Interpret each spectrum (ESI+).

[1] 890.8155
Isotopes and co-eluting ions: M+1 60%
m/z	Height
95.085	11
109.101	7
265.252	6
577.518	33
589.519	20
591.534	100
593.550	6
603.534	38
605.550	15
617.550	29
triacylglycerol; TG 53:2; C56H104O6; [M+NH4]+. Sum composition; the individual chains are not resolved. Eluted at 13.2 min. Collision energy 35.

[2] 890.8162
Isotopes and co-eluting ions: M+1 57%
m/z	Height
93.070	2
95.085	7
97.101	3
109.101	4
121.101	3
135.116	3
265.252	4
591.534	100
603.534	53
Level 3: TG 53:2 | C56H104O6 | [M+NH4]+. Only the total of carbons and double bonds is known. Eluted at 13.0 min. Collision energy 35.

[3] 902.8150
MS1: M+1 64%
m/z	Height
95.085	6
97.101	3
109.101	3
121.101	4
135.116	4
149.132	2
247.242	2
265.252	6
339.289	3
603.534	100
[M+NH4]+ of TG 54:3, C57H104O6 (rule-based lipid annotation). Eluted at 12.9 min. Collision energy 35.

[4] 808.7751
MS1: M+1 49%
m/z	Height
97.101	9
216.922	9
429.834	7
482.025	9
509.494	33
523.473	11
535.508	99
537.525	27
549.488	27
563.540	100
Best ion formula, uncertain: C51H102NO5+. Eluted at 13.1 min. Collision energy 35.

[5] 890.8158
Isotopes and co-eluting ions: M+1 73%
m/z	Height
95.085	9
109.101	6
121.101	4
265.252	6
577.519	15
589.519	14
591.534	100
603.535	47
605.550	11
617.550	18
triacylglycerol; TG 53:2; C56H104O6; [M+NH4]+. Eluted at 13.2 min. Collision energy 35.

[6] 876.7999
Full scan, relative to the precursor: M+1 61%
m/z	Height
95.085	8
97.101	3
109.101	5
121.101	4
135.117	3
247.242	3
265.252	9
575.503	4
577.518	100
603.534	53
Lipid: TG 52:2 (C55H102O6, [M+NH4]+). Sum composition; the individual chains are not resolved. Eluted at 13.0 min. Collision energy 35.

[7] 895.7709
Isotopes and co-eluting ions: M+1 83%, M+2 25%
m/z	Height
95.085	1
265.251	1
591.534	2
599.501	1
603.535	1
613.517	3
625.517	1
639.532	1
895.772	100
Ion C56H104NaO6+, likely [M+Na]+ of C56H104O6; structure open. Likely class: Glycerolipids. Confidence 0.99. Eluted at 13.2 min. Collision energy 35.

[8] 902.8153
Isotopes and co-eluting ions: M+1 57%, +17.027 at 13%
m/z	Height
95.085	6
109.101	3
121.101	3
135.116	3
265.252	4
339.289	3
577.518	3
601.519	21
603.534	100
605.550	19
[M+NH4]+ of TG 54:3, C57H104O6 (rule-based lipid annotation). Only the total of carbons and double bonds is known. Eluted at 13.0 min. Collision energy 35.

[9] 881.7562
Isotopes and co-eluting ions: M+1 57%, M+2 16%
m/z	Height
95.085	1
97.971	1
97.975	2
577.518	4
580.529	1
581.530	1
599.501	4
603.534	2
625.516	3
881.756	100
Ion C55H102NaO6+, likely [M+Na]+ of C55H102O6; structure open. Likely class: Glycerolipids. Confidence 0.95. Eluted at 12.9 min. Collision energy 35.

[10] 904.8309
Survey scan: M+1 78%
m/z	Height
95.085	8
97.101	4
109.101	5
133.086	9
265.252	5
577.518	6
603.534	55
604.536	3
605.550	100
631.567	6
triacylglycerol; TG 54:2; C57H106O6; [M+NH4]+. Sum composition; the individual chains are not resolved. Eluted at 13.3 min. Collision energy 35.

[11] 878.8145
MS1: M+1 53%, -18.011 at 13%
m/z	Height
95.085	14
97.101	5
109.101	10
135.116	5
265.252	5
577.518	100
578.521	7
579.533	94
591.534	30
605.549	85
[M+NH4]+ of TG 52:1, C55H104O6 (rule-based lipid annotation). Eluted at 13.3 min. Collision energy 35.

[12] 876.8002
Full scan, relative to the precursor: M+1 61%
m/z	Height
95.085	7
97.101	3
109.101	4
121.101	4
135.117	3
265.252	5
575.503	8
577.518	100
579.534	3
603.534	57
triacylglycerol; TG 52:2; C55H102O6; [M+NH4]+. Only the total of carbons and double bonds is known. Eluted at 13.0 min. Collision energy 35.

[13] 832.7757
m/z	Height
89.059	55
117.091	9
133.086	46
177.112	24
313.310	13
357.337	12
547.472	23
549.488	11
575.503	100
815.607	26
Ion C53H102NO5+, likely [M+NH4]+ of C53H98O5; structure open. Likely class: Glycerolipids. Confidence 0.96. Eluted at 13.1 min. Collision energy 35.

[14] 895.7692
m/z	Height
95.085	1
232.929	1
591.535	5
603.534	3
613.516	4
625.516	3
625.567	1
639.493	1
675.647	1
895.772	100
Best ion formula, uncertain: C56H104NaO6+. Eluted at 13.0 min. Collision energy 35.

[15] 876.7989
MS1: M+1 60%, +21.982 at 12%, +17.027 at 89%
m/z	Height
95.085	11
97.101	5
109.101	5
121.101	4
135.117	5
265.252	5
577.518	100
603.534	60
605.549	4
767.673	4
Lipid: TG 52:2 (C55H102O6, [M+NH4]+). Only the total of carbons and double bonds is known. Eluted at 13.2 min. Collision energy 35.

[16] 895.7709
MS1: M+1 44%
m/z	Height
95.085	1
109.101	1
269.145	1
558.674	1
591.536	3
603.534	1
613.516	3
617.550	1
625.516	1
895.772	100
Ion C56H104NaO6+, likely [M+Na]+ of C56H104O6; structure open. Likely class: Glycerolipids. Confidence 0.95. Eluted at 13.2 min. Collision energy 35.

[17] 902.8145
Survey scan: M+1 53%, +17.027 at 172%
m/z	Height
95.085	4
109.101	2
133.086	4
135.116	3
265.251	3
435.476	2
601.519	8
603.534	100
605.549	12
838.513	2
Lipid: TG 54:3 (C57H104O6, [M+NH4]+). Eluted at 13.2 min. Collision energy 35.

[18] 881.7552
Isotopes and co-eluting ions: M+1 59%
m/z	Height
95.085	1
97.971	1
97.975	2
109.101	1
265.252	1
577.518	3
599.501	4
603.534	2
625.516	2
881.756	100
Ion C55H102NaO6+, likely [M+Na]+ of C55H102O6; structure open. Likely class: Glycerolipids. Confidence 0.96. Eluted at 13.0 min. Collision energy 35.

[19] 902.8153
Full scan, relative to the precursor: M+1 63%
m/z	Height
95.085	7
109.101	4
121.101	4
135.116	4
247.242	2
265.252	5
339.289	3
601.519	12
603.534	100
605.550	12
Level 3: TG 54:3 | C57H104O6 | [M+NH4]+. Eluted at 13.0 min. Collision energy 35.

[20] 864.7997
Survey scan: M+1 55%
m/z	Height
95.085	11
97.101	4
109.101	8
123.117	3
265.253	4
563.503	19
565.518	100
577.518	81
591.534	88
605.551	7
triacylglycerol; TG 51:1; C54H102O6; [M+NH4]+. Sum composition; the individual chains are not resolved. Eluted at 13.1 min. Collision energy 35.

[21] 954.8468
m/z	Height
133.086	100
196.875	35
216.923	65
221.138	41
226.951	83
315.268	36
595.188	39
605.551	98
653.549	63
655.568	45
Level 3: TG 58:5 | C61H108O6 | [M+NH4]+. Only the total of carbons and double bonds is known. Eluted at 13.2 min. Collision energy 35.

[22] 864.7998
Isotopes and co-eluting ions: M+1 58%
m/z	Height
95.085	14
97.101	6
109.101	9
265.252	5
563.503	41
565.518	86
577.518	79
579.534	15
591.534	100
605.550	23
Level 3: TG 51:1 | C54H102O6 | [M+NH4]+. Sum composition; the individual chains are not resolved. Eluted at 13.2 min. Collision energy 35.

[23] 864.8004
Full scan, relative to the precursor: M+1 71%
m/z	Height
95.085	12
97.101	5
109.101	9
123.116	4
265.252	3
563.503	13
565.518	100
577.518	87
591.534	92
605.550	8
[M+NH4]+ of TG 51:1, C54H102O6 (rule-based lipid annotation). Sum composition; the individual chains are not resolved. Eluted at 13.0 min. Collision energy 35.

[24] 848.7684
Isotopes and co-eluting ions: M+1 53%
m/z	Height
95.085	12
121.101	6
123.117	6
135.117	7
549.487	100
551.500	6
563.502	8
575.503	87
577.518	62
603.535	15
[M+NH4]+ of TG 50:2, C53H98O6 (rule-based lipid annotation). Sum composition; the individual chains are not resolved. Eluted at 12.9 min. Collision energy 35.

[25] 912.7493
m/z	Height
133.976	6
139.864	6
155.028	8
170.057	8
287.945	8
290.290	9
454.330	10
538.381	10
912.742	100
Not annotated. Eluted at 13.1 min. Collision energy 35.

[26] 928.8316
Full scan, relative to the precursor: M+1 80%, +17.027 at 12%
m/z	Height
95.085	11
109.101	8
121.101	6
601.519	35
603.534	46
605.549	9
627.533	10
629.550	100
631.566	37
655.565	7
[M+NH4]+ of TG 56:4, C59H106O6 (rule-based lipid annotation). Eluted at 13.0 min. Collision energy 35.

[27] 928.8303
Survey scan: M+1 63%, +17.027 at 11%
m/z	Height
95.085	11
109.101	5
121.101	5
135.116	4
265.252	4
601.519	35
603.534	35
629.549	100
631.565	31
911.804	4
Level 3: TG 56:4 | C59H106O6 | [M+NH4]+. Eluted at 12.9 min. Collision energy 35.

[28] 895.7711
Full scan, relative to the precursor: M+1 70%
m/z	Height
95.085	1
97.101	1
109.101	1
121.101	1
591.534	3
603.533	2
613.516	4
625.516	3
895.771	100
Ion C56H104NaO6+, likely [M+Na]+ of C56H104O6; structure open. Likely class: Glycerolipids. Confidence 0.99. Eluted at 13.1 min. Collision energy 35.

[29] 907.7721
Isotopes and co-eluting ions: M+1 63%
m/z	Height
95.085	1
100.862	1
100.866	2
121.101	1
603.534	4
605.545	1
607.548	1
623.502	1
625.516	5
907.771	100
Best ion formula, uncertain: C57H104NaO6+. Eluted at 13.0 min. Collision energy 35.

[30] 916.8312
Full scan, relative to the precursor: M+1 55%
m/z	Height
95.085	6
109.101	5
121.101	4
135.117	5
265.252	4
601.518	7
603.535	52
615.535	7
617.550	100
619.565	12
Level 3: TG 55:3 | C58H106O6 | [M+NH4]+. Eluted at 13.2 min. Collision energy 35.

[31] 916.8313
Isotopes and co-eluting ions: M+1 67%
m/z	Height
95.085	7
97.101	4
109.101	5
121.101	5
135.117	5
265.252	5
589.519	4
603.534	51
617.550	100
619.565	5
[M+NH4]+ of TG 55:3, C58H106O6 (rule-based lipid annotation). Eluted at 13.2 min. Collision energy 35.

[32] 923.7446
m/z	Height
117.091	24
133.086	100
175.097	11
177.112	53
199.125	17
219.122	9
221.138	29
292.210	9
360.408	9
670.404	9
Best ion formula, uncertain: C57H104KO6+. Eluted at 13.1 min. Collision energy 35.

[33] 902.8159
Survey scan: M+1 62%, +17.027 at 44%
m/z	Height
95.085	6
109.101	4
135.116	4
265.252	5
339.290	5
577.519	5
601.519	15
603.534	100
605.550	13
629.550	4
triacylglycerol; TG 54:3; C57H104O6; [M+NH4]+. Eluted at 13.1 min. Collision energy 35.

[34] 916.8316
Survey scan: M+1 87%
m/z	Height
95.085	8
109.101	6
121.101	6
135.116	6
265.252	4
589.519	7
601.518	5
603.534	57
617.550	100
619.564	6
triacylglycerol; TG 55:3; C58H106O6; [M+NH4]+. Eluted at 13.1 min. Collision energy 35.

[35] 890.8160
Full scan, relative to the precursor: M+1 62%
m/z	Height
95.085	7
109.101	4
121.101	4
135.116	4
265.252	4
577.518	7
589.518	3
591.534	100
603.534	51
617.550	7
Lipid: TG 53:2 (C56H104O6, [M+NH4]+). Sum composition; the individual chains are not resolved. Eluted at 13.1 min. Collision energy 35.

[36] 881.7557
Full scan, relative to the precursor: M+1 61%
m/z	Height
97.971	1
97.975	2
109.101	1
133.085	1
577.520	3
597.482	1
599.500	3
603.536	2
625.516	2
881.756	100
Ion C55H102NaO6+, likely [M+Na]+ of C55H102O6; structure open. Likely class: Glycerolipids. Confidence 0.93. Eluted at 13.0 min. Collision energy 35.

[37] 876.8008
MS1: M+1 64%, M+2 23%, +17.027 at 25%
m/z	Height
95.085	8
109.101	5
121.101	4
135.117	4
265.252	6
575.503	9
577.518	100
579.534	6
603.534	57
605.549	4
triacylglycerol; TG 52:2; C55H102O6; [M+NH4]+. Eluted at 13.1 min. Collision energy 35.

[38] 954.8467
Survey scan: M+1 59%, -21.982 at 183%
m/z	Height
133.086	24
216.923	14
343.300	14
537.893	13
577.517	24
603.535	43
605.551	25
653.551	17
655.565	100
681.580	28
Ion formula C61H112NO6+; adduct and structure open. Likely class: Glycerolipids. Confidence 0.99. Eluted at 13.1 min. Collision energy 35.

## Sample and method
Organism or sample type: Homo sapiens
Mass spectrometer: Obitrap ID-X Tribrid
Decomposition stage: Fresh
Material: tibial bone
Time: 2-10 days (fresh, pre-placement)
Clinical group: deceased body donor
Method: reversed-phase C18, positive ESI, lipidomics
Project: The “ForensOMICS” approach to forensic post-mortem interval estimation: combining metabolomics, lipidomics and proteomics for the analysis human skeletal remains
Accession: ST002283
